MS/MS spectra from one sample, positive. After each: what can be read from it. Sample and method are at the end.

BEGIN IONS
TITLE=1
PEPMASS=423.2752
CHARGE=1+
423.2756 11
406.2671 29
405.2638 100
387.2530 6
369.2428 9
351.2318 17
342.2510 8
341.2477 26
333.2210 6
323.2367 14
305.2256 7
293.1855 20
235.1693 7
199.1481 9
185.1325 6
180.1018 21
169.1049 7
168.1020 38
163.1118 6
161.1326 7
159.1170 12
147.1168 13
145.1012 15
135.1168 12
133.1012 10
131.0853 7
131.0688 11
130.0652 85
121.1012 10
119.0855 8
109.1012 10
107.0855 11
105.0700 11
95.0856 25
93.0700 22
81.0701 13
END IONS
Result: Composition C24H39O6+; not identified further. Another ion of the same compound would help confirm this. (p = 0.92). RT = 254 s.
Peak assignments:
- 81.0701 C6H9+
- 93.0700 C7H9+
- 95.0856 C7H11+
- 105.0700 C8H9+
- 107.0855 C8H11+
- 109.1012 C8H13+
- 119.0855 C9H11+
- 121.1012 C9H13+
- 131.0853 C10H11+
- 133.1012 C10H13+
- 135.1168 C10H15+
- 145.1012 C11H13+
- 147.1168 C11H15+
- 159.1170 C12H15+
- 161.1326 C12H17+
- 163.1118 C11H15O+
- 185.1325 C14H17+
- 199.1481 C15H19+
- 235.1693 C15H23O2+
- 305.2256 C23H29+
- 323.2367 C23H31O+
- 333.2210 C24H29O+ (loss of H10O5)
- 341.2477 C23H33O2+ (loss of CH6O4)
- 351.2318 C24H31O2+ (loss of H8O4)
- 369.2428 C24H33O3+ (loss of 3 H2O)
- 387.2530 C24H35O4+ (loss of 2 H2O)
- 405.2638 C24H37O5+ (loss of H2O)
- 423.2756 C24H39O6+ precursor

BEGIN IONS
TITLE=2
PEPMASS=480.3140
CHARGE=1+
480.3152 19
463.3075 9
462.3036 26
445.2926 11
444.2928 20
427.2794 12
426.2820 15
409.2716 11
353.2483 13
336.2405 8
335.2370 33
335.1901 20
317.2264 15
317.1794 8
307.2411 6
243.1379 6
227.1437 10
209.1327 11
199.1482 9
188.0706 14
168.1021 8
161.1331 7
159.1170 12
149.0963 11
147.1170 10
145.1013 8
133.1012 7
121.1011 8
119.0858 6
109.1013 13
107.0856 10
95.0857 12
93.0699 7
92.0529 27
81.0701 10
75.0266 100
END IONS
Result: C27H46NO4S+; most likely C27H45NO4S as [M+H]+. No structure assigned. Likely class: Steroids and steroid derivatives. (p = 0.91). RT = 251 s.
Ranked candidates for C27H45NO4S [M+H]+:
- CSCCNC(=O)CCC(C)C1CCC2C3C(O)CC4CC(O)CCC4(C)C3CC(=O)C12C (in silico): 0.14
- other: 0.86
Peak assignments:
- 75.0266 C3H7S+
- 81.0701 C6H9+
- 92.0529 C3H10NS+
- 93.0699 C7H9+
- 95.0857 C7H11+
- 107.0856 C8H11+
- 109.1013 C8H13+
- 119.0858 C9H11+
- 121.1011 C9H13+
- 133.1012 C10H13+
- 145.1013 C11H13+
- 147.1170 C11H15+
- 149.0963 C10H13O+
- 159.1170 C12H15+
- 161.1331 C12H17+
- 168.1021 C9H14NO2+
- 188.0706 C11H10NO2+
- 199.1482 C15H19+
- 209.1327 C16H17+
- 227.1437 C16H19O+
- 243.1379 C16H19O2+
- 317.1794 C16H29O4S+
- 317.2264 C24H29+
- 335.1901 C19H29NO2S+•
- 335.2370 C24H31O+
- 353.2483 C24H33O2+
- 426.2820 C27H40NOS+ (loss of 3 H2O)
- 444.2928 C27H42NO2S+ (loss of 2 H2O)
- 462.3036 C27H44NO3S+ (loss of H2O)
- 480.3152 C27H46NO4S+ precursor

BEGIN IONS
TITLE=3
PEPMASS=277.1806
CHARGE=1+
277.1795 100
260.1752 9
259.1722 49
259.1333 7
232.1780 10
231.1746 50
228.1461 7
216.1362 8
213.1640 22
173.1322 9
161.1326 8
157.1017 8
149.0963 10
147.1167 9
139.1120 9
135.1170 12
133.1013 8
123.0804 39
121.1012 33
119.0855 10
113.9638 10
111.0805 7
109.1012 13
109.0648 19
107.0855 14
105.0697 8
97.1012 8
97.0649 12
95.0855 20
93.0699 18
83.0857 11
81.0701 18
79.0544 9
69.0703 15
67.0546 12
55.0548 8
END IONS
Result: Composition C17H25O3+; not identified further. (p = 0.99). RT = 247 s.
Ranked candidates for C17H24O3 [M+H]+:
- 13-Keto-8(14)-Podocarpen-18-oic acid, CC1(C(=O)O)CCCC2(C)C3CCC(=O)C=C3CCC12: 0.10
- other: 0.90
Peak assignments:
- 55.0548 C4H7+
- 67.0546 C5H7+
- 69.0703 C5H9+
- 79.0544 C6H7+
- 81.0701 C6H9+
- 83.0857 C6H11+
- 93.0699 C7H9+
- 95.0855 C7H11+
- 97.0649 C6H9O+
- 97.1012 C7H13+
- 105.0697 C8H9+
- 107.0855 C8H11+
- 109.0648 C7H9O+
- 109.1012 C8H13+
- 111.0805 C7H11O+
- 119.0855 C9H11+
- 121.1012 C9H13+
- 123.0804 C8H11O+
- 133.1013 C10H13+
- 135.1170 C10H15+
- 139.1120 C9H15O+
- 147.1167 C11H15+
- 149.0963 C10H13O+
- 157.1017 C12H13+
- 161.1326 C12H17+
- 173.1322 C13H17+
- 213.1640 C16H21+ (loss of CH2O2 + H2O)
- 231.1746 C16H23O+ (loss of CH2O2)
- 277.1795 C17H25O3+ precursor

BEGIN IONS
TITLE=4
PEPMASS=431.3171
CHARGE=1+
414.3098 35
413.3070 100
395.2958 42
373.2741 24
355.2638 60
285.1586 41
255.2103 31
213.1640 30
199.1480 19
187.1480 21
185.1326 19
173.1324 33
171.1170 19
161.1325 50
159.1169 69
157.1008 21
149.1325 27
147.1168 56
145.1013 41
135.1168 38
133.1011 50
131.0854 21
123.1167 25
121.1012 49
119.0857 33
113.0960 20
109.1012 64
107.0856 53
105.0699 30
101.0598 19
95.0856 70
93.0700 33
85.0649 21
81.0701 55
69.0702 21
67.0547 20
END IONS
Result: Composition C27H43O4+; not identified further. Likely class: Steroids and steroid derivatives. (p = 1.00). RT = 247 s.
Peak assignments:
- 67.0547 C5H7+
- 69.0702 C5H9+
- 81.0701 C6H9+
- 85.0649 C5H9O+
- 93.0700 C7H9+
- 95.0856 C7H11+
- 101.0598 C5H9O2+
- 105.0699 C8H9+
- 107.0856 C8H11+
- 109.1012 C8H13+
- 113.0960 C7H13O+
- 119.0857 C9H11+
- 121.1012 C9H13+
- 123.1167 C9H15+
- 131.0854 C10H11+
- 133.1011 C10H13+
- 135.1168 C10H15+
- 145.1013 C11H13+
- 147.1168 C11H15+
- 149.1325 C11H17+
- 157.1008 C12H13+
- 159.1169 C12H15+
- 161.1325 C12H17+
- 171.1170 C13H15+
- 173.1324 C13H17+
- 185.1326 C14H17+
- 187.1480 C14H19+
- 199.1480 C15H19+
- 213.1640 C16H21+
- 255.2103 C19H27+
- 355.2638 C24H35O2+ (loss of C3H8O2)
- 373.2741 C24H37O3+ (loss of C3H6O)
- 395.2958 C27H39O2+ (loss of 2 H2O)
- 413.3070 C27H41O3+ (loss of H2O)

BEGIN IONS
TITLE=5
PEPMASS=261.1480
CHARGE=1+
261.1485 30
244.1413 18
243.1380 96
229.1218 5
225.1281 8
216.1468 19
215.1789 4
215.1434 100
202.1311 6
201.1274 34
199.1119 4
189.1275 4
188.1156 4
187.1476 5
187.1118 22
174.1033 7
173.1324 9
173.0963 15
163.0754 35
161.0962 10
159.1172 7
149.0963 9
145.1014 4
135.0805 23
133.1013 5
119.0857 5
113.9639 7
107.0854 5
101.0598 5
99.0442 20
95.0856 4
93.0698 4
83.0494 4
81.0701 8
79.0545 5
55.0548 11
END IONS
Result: Composition C16H21O3+; not identified further. (p = 0.99). RT = 253 s.
Peak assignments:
- 55.0548 C4H7+
- 79.0545 C6H7+
- 81.0701 C6H9+
- 83.0494 C5H7O+
- 99.0442 C5H7O2+
- 101.0598 C5H9O2+
- 107.0854 C8H11+
- 119.0857 C9H11+
- 133.1013 C10H13+
- 135.0805 C9H11O+
- 149.0963 C10H13O+
- 159.1172 C12H15+
- 161.0962 C11H13O+
- 163.0754 C10H11O2+ (loss of C6H10O)
- 173.0963 C12H13O+ (loss of C4H8O2)
- 173.1324 C13H17+ (loss of C3H4O3)
- 187.1118 C13H15O+ (loss of C3H6O2)
- 187.1476 C14H19+ (loss of C2H2O3)
- 199.1119 C14H15O+ (loss of C2H6O2)
- 201.1274 C14H17O+ (loss of C2H4O2)
- 215.1434 C15H19O+ (loss of CH2O2)
- 225.1281 C16H17O+ (loss of 2 H2O)
- 229.1218 C15H17O2+ (loss of CH4O)
- 243.1380 C16H19O2+ (loss of H2O)
- 261.1485 C16H21O3+ precursor

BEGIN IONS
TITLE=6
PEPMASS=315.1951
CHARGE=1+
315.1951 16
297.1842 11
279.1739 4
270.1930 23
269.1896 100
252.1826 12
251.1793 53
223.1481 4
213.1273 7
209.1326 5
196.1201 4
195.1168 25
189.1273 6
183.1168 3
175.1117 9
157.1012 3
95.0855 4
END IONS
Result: Composition C20H27O3+; not identified further. Likely class: Prenol lipids. (p = 1.00). RT = 240 s.
Peak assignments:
- 95.0855 C7H11+
- 175.1117 C12H15O+
- 189.1273 C13H17O+
- 195.1168 C15H15+
- 209.1326 C16H17+
- 213.1273 C15H17O+
- 223.1481 C17H19+ (loss of C3H8O3)
- 251.1793 C19H23+ (loss of CH2O2 + H2O)
- 269.1896 C19H25O+ (loss of CH2O2)
- 297.1842 C20H25O2+ (loss of H2O)
- 315.1951 C20H27O3+ precursor

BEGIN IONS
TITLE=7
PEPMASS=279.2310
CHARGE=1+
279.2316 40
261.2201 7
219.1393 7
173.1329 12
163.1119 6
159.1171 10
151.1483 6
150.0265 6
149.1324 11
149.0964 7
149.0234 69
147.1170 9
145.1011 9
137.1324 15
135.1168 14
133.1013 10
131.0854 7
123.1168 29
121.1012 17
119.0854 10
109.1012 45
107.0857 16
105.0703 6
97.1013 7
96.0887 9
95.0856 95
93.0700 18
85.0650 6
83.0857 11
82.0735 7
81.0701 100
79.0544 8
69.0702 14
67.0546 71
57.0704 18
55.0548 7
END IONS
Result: Composition C18H31O2+; not identified further. Likely class: Fatty Acyls. (p = 1.00). RT = 243 s.
Peak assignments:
- 55.0548 C4H7+
- 57.0704 C4H9+
- 67.0546 C5H7+
- 69.0702 C5H9+
- 79.0544 C6H7+
- 81.0701 C6H9+
- 83.0857 C6H11+
- 85.0650 C5H9O+
- 93.0700 C7H9+
- 95.0856 C7H11+
- 97.1013 C7H13+
- 105.0703 C8H9+
- 107.0857 C8H11+
- 109.1012 C8H13+
- 119.0854 C9H11+
- 121.1012 C9H13+
- 123.1168 C9H15+
- 131.0854 C10H11+
- 133.1013 C10H13+
- 135.1168 C10H15+
- 137.1324 C10H17+
- 145.1011 C11H13+
- 147.1170 C11H15+
- 149.0964 C10H13O+
- 149.1324 C11H17+
- 151.1483 C11H19+
- 163.1119 C11H15O+
- 261.2201 C18H29O+ (loss of H2O)
- 279.2316 C18H31O2+ precursor

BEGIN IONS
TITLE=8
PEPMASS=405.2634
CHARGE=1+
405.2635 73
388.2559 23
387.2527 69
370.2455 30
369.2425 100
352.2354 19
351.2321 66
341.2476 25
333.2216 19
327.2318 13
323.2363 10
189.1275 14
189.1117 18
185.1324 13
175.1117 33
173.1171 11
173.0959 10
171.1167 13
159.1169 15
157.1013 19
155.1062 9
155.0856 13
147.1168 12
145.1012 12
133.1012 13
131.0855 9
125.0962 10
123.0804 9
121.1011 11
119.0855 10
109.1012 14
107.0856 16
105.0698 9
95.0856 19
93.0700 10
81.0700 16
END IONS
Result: C24H37O5+; most likely C24H36O5 as [M+H]+. No structure assigned. Likely class: Steroids and steroid derivatives. (p = 0.81). RT = 241 s.
Ranked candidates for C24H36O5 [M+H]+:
- 12alpha-hydroxy-3,7-diketocholanic acid, CC(CCC(=O)O)C1CCC2C3C(=O)CC4CC(=O)CCC4(C)C3CC(O)C12C: 0.15
- 3alpha,12alpha-Dihydroxy-6-oxo-5beta-chol-7-en-24-oic Acid, CC(CCC(=O)O)C1CCC2C3=CC(=O)C4CC(O)CCC4(C)C3CC(O)C21C: 0.09
- 6,7-diketolithocholic acid, CC(CCC(=O)O)C1CCC2C3C(=O)C(=O)C4CC(O)CCC4(C)C3CCC12C: 0.04
- 3alpha-Hydroxy-1,7-dioxo-5beta-cholan-24-oic Acid, CC(CCC(=O)O)C1CCC2C3C(=O)CC4CC(O)CC(=O)C4(C)C3CCC12C: 0.04
- 2beta,3beta-Dihydroxy-6-oxo-5alpha-chol-7-en-24-oic acid, CC(CCC(=O)O)C1CCC2C3=CC(=O)C4CC(O)C(O)CC4(C)C3CCC21C: 0.03
- other: 0.65
Peak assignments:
- 81.0700 C6H9+
- 93.0700 C7H9+
- 95.0856 C7H11+
- 105.0698 C8H9+
- 107.0856 C8H11+
- 109.1012 C8H13+
- 119.0855 C9H11+
- 121.1011 C9H13+
- 123.0804 C8H11O+
- 125.0962 C8H13O+
- 131.0855 C10H11+
- 133.1012 C10H13+
- 145.1012 C11H13+
- 147.1168 C11H15+
- 155.0856 C12H11+
- 155.1062 C9H15O2+
- 157.1013 C12H13+
- 159.1169 C12H15+
- 171.1167 C13H15+
- 173.0959 C12H13O+
- 173.1171 C9H17O3+
- 175.1117 C12H15O+
- 185.1324 C14H17+
- 189.1117 C9H17O4+
- 189.1275 C13H17O+
- 323.2363 C23H31O+ (loss of CH6O4)
- 327.2318 C22H31O2+ (loss of C2H6O3)
- 333.2216 C24H29O+ (loss of H8O4)
- 341.2476 C23H33O2+ (loss of CH2O2 + H2O)
- 351.2321 C24H31O2+ (loss of 3 H2O)
- 369.2425 C24H33O3+ (loss of 2 H2O)
- 387.2527 C24H35O4+ (loss of H2O)
- 405.2635 C24H37O5+ precursor

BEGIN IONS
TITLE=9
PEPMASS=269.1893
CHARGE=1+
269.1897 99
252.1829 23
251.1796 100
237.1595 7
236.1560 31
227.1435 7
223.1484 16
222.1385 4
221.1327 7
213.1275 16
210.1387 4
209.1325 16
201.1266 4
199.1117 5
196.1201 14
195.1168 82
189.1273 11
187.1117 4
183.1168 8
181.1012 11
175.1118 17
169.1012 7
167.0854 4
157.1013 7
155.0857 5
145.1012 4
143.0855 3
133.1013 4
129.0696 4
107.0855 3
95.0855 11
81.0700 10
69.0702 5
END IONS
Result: Composition C19H25O+; not identified further. (p = 1.00). RT = 241 s.
Peak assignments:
- 69.0702 C5H9+
- 81.0700 C6H9+
- 95.0855 C7H11+
- 133.1013 C10H13+
- 155.0857 C12H11+
- 157.1013 C12H13+
- 169.1012 C13H13+
- 175.1118 C12H15O+ (loss of C7H10)
- 181.1012 C14H13+ (loss of C5H12O)
- 183.1168 C14H15+ (loss of C5H10O)
- 187.1117 C13H15O+ (loss of C6H10)
- 189.1273 C13H17O+ (loss of C6H8)
- 195.1168 C15H15+ (loss of C4H10O)
- 199.1117 C14H15O+ (loss of C5H10)
- 209.1325 C16H17+ (loss of C3H8O)
- 213.1275 C15H17O+ (loss of C4H8)
- 221.1327 C17H17+ (loss of C2H8O)
- 223.1484 C17H19+ (loss of C2H6O)
- 227.1435 C16H19O+ (loss of C3H6)
- 236.1560 C18H20+•
- 251.1796 C19H23+ (loss of H2O)
- 269.1897 C19H25O+ precursor

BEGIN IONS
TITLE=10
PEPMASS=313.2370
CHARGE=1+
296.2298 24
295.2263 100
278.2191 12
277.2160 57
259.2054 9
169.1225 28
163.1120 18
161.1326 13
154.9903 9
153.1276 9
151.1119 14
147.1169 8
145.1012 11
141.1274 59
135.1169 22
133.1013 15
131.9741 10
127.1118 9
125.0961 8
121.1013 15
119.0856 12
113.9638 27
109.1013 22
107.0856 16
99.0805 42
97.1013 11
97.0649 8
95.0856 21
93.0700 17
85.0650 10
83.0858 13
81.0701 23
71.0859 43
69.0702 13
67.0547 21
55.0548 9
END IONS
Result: Level 3: related to FA 18:2;O, with +O (+15.9949 Da). Ion C18H33O4+, neutral C18H32O4. The scaffold is a hypothesis. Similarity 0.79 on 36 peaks. RT = 253 s.
Peak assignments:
- 55.0548 C4H7+
- 67.0547 C5H7+
- 69.0702 C5H9+
- 71.0859 C5H11+
- 81.0701 C6H9+
- 83.0858 C6H11+
- 85.0650 C5H9O+
- 93.0700 C7H9+
- 95.0856 C7H11+
- 97.0649 C6H9O+
- 97.1013 C7H13+
- 99.0805 C6H11O+
- 107.0856 C8H11+
- 109.1013 C8H13+
- 119.0856 C9H11+
- 121.1013 C9H13+
- 125.0961 C8H13O+
- 127.1118 C8H15O+
- 133.1013 C10H13+
- 135.1169 C10H15+
- 145.1012 C11H13+
- 147.1169 C11H15+
- 151.1119 C10H15O+
- 153.1276 C10H17O+
- 161.1326 C12H17+
- 163.1120 C11H15O+
- 169.1225 C10H17O2+
- 259.2054 C18H27O+ (loss of 3 H2O)
- 277.2160 C18H29O2+ (loss of 2 H2O)
- 295.2263 C18H31O3+ (loss of H2O)

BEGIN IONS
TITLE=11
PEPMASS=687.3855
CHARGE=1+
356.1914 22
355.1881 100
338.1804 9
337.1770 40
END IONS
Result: Composition C40H56NaO8+; not identified further. (p = 0.96). RT = 241 s.
Peak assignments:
- 337.1770 C20H26NaO3+
- 355.1881 C20H28NaO4+

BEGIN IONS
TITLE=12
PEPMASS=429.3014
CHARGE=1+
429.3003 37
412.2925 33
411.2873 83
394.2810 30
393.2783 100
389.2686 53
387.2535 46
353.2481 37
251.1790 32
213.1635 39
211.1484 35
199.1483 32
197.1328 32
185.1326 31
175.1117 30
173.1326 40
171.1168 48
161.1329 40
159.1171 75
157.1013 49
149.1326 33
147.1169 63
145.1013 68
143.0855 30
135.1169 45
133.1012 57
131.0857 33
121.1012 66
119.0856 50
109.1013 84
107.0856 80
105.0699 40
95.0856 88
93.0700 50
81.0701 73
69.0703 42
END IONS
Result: Composition C27H41O4+; not identified further. (p = 1.00). RT = 254 s.
Peak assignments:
- 69.0703 C5H9+
- 81.0701 C6H9+
- 93.0700 C7H9+
- 95.0856 C7H11+
- 105.0699 C8H9+
- 107.0856 C8H11+
- 109.1013 C8H13+
- 119.0856 C9H11+
- 121.1012 C9H13+
- 131.0857 C10H11+
- 133.1012 C10H13+
- 135.1169 C10H15+
- 143.0855 C11H11+
- 145.1013 C11H13+
- 147.1169 C11H15+
- 149.1326 C11H17+
- 157.1013 C12H13+
- 159.1171 C12H15+
- 161.1329 C12H17+
- 171.1168 C13H15+
- 173.1326 C13H17+
- 175.1117 C12H15O+
- 185.1326 C14H17+
- 197.1328 C15H17+
- 199.1483 C15H19+
- 211.1484 C16H19+
- 213.1635 C16H21+
- 251.1790 C19H23+
- 353.2481 C24H33O2+ (loss of C3H8O2)
- 387.2535 C24H35O4+ (loss of C3H6)
- 389.2686 C24H37O4+ (loss of C3H4)
- 393.2783 C27H37O2+ (loss of 2 H2O)
- 411.2873 C27H39O3+ (loss of H2O)
- 429.3003 C27H41O4+ precursor

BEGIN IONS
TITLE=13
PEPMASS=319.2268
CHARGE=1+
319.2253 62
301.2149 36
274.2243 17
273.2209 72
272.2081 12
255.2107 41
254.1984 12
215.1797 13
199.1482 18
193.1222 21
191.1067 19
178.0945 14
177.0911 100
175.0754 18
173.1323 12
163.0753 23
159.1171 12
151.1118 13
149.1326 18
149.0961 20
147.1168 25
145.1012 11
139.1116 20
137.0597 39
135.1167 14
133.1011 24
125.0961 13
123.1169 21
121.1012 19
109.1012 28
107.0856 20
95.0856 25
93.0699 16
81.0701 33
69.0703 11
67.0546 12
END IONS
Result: Composition C20H31O3+; not identified further. (p = 1.00). RT = 248 s.
Peak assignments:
- 67.0546 C5H7+
- 69.0703 C5H9+
- 81.0701 C6H9+
- 93.0699 C7H9+
- 95.0856 C7H11+
- 107.0856 C8H11+
- 109.1012 C8H13+
- 121.1012 C9H13+
- 123.1169 C9H15+
- 125.0961 C8H13O+
- 133.1011 C10H13+
- 135.1167 C10H15+
- 137.0597 C8H9O2+
- 139.1116 C9H15O+
- 145.1012 C11H13+
- 147.1168 C11H15+
- 149.0961 C10H13O+
- 149.1326 C11H17+
- 151.1118 C10H15O+
- 159.1171 C12H15+
- 163.0753 C10H11O2+
- 173.1323 C13H17+
- 175.0754 C11H11O2+
- 177.0911 C11H13O2+
- 191.1067 C12H15O2+
- 193.1222 C12H17O2+
- 199.1482 C15H19+
- 215.1797 C16H23+
- 255.2107 C19H27+ (loss of CH2O2 + H2O)
- 273.2209 C19H29O+ (loss of CH2O2)
- 301.2149 C20H29O2+ (loss of H2O)
- 319.2253 C20H31O3+ precursor

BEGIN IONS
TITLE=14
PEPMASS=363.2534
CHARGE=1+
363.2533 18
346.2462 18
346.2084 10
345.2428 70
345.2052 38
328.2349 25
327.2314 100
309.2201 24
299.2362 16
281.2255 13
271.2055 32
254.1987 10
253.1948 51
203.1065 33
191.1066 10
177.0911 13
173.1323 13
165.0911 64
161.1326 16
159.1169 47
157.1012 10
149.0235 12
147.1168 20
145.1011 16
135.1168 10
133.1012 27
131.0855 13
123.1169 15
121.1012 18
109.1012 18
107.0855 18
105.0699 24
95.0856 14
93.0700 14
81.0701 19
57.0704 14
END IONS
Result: Composition C22H35O4+; not identified further. Likely class: Steroids and steroid derivatives. (p = 1.00). RT = 244 s.
Peak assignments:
- 57.0704 C4H9+
- 81.0701 C6H9+
- 93.0700 C7H9+
- 95.0856 C7H11+
- 105.0699 C8H9+
- 107.0855 C8H11+
- 109.1012 C8H13+
- 121.1012 C9H13+
- 123.1169 C9H15+
- 131.0855 C10H11+
- 133.1012 C10H13+
- 135.1168 C10H15+
- 145.1011 C11H13+
- 147.1168 C11H15+
- 149.0235 C8H5O3+
- 157.1012 C12H13+
- 159.1169 C12H15+
- 161.1326 C12H17+
- 165.0911 C10H13O2+
- 173.1323 C13H17+
- 177.0911 C11H13O2+
- 191.1066 C12H15O2+
- 203.1065 C13H15O2+
- 253.1948 C19H25+
- 271.2055 C19H27O+ (loss of C3H8O3)
- 281.2255 C21H29+ (loss of CH6O4)
- 299.2362 C21H31O+ (loss of CH2O2 + H2O)
- 309.2201 C22H29O+ (loss of 3 H2O)
- 327.2314 C22H31O2+ (loss of 2 H2O)
- 345.2428 C22H33O3+ (loss of H2O)
- 363.2533 C22H35O4+ precursor

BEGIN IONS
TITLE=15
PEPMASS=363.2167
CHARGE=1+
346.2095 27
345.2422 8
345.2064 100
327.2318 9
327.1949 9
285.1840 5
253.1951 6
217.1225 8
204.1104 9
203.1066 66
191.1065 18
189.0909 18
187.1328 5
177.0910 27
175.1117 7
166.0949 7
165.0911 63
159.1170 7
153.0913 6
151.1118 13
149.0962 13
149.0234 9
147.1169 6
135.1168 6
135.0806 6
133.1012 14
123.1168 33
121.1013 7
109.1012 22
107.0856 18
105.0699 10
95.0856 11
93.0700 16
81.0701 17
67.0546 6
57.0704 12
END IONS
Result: C21H31O5+; most likely C21H30O5 as [M+H]+. No structure assigned. (p = 0.80). RT = 246 s.
Peak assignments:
- 57.0704 C4H9+
- 67.0546 C5H7+
- 81.0701 C6H9+
- 93.0700 C7H9+
- 95.0856 C7H11+
- 105.0699 C8H9+
- 107.0856 C8H11+
- 109.1012 C8H13+
- 121.1013 C9H13+
- 123.1168 C9H15+
- 133.1012 C10H13+
- 135.0806 C9H11O+
- 135.1168 C10H15+
- 147.1169 C11H15+
- 149.0234 C8H5O3+
- 149.0962 C10H13O+
- 151.1118 C10H15O+
- 153.0913 C9H13O2+
- 159.1170 C12H15+
- 165.0911 C10H13O2+
- 175.1117 C12H15O+
- 177.0910 C11H13O2+
- 187.1328 C10H19O3+
- 189.0909 C12H13O2+
- 191.1065 C12H15O2+
- 203.1066 C13H15O2+
- 217.1225 C14H17O2+
- 253.1951 C19H25+
- 285.1840 C19H25O2+ (loss of C2H6O3)
- 327.1949 C21H27O3+ (loss of 2 H2O)
- 345.2064 C21H29O4+ (loss of H2O)

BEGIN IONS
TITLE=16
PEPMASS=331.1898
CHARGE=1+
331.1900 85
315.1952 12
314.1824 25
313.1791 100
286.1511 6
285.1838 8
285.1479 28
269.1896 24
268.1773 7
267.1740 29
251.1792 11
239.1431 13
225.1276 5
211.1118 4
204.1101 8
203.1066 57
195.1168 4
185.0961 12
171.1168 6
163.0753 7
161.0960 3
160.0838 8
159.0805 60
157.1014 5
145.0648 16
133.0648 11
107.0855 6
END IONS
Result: Composition C20H27O4+; not identified further. Likely class: Prenol lipids. (p = 1.00). RT = 240 s.
Peak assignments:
- 107.0855 C8H11+
- 133.0648 C9H9O+
- 145.0648 C10H9O+
- 157.1014 C12H13+
- 159.0805 C11H11O+
- 163.0753 C10H11O2+
- 171.1168 C13H15+
- 185.0961 C13H13O+
- 203.1066 C13H15O2+
- 225.1276 C16H17O+
- 239.1431 C17H19O+ (loss of C3H8O3)
- 251.1792 C19H23+ (loss of CH4O4)
- 267.1740 C19H23O+ (loss of CH2O2 + H2O)
- 269.1896 C19H25O+ (loss of CH2O3)
- 285.1479 C18H21O3+ (loss of C2H6O)
- 285.1838 C19H25O2+ (loss of CH2O2)
- 313.1791 C20H25O3+ (loss of H2O)
- 331.1900 C20H27O4+ precursor

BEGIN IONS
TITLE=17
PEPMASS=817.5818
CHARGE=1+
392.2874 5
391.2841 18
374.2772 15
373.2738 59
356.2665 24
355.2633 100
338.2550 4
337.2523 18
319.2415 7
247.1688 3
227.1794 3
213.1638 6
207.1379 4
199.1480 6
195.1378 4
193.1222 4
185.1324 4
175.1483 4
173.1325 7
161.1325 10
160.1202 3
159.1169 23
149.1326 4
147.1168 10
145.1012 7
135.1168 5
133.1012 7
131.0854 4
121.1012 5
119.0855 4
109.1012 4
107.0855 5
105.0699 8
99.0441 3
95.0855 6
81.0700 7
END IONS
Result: Composition C48H81O10+; not identified further. Likely class: Steroids and steroid derivatives. (p = 1.00). RT = 245 s.
Ranked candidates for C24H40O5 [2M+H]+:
- Muricholic acid, CC(CCC(=O)O)C1CCC2C3C(O)C(O)C4CC(O)CCC4(C)C3CCC12C: 0.30
- other: 0.70
Peak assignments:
- 81.0700 C6H9+
- 95.0855 C7H11+
- 105.0699 C8H9+
- 107.0855 C8H11+
- 109.1012 C8H13+
- 121.1012 C9H13+
- 131.0854 C10H11+
- 133.1012 C10H13+
- 135.1168 C10H15+
- 145.1012 C11H13+
- 147.1168 C11H15+
- 149.1326 C11H17+
- 159.1169 C12H15+
- 161.1325 C12H17+
- 173.1325 C13H17+
- 195.1378 C12H19O2+
- 199.1480 C15H19+
- 213.1638 C16H21+
- 319.2415 C24H31+
- 337.2523 C24H33O+
- 355.2633 C24H35O2+
- 373.2738 C24H37O3+
- 391.2841 C24H39O4+

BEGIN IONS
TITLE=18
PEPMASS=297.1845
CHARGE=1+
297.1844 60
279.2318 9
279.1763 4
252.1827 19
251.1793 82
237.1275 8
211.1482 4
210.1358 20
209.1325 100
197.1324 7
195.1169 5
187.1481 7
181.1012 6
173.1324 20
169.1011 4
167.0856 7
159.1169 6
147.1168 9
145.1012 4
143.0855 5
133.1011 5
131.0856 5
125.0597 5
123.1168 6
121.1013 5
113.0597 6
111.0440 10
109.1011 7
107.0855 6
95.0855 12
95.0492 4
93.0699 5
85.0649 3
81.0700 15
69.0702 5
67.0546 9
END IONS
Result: Composition C20H25O2+; not identified further. (p = 1.00). RT = 234 s.
Peak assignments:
- 67.0546 C5H7+
- 69.0702 C5H9+
- 81.0700 C6H9+
- 93.0699 C7H9+
- 95.0492 C6H7O+
- 95.0855 C7H11+
- 107.0855 C8H11+
- 109.1011 C8H13+
- 111.0440 C6H7O2+
- 113.0597 C6H9O2+
- 121.1013 C9H13+
- 123.1168 C9H15+
- 125.0597 C7H9O2+
- 131.0856 C10H11+
- 133.1011 C10H13+
- 143.0855 C11H11+
- 147.1168 C11H15+
- 159.1169 C12H15+
- 167.0856 C13H11+
- 169.1011 C13H13+
- 173.1324 C13H17+
- 181.1012 C14H13+
- 187.1481 C14H19+
- 195.1169 C15H15+
- 197.1324 C15H17+
- 209.1325 C16H17+ (loss of C4H8O2)
- 237.1275 C17H17O+ (loss of C3H8O)
- 251.1793 C19H23+ (loss of CH2O2)
- 297.1844 C20H25O2+ precursor

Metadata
Organism: Rattus norvegicus
Acquired on: Q Exactive
Material: feces
Project: ONR RatStudy
MassIVE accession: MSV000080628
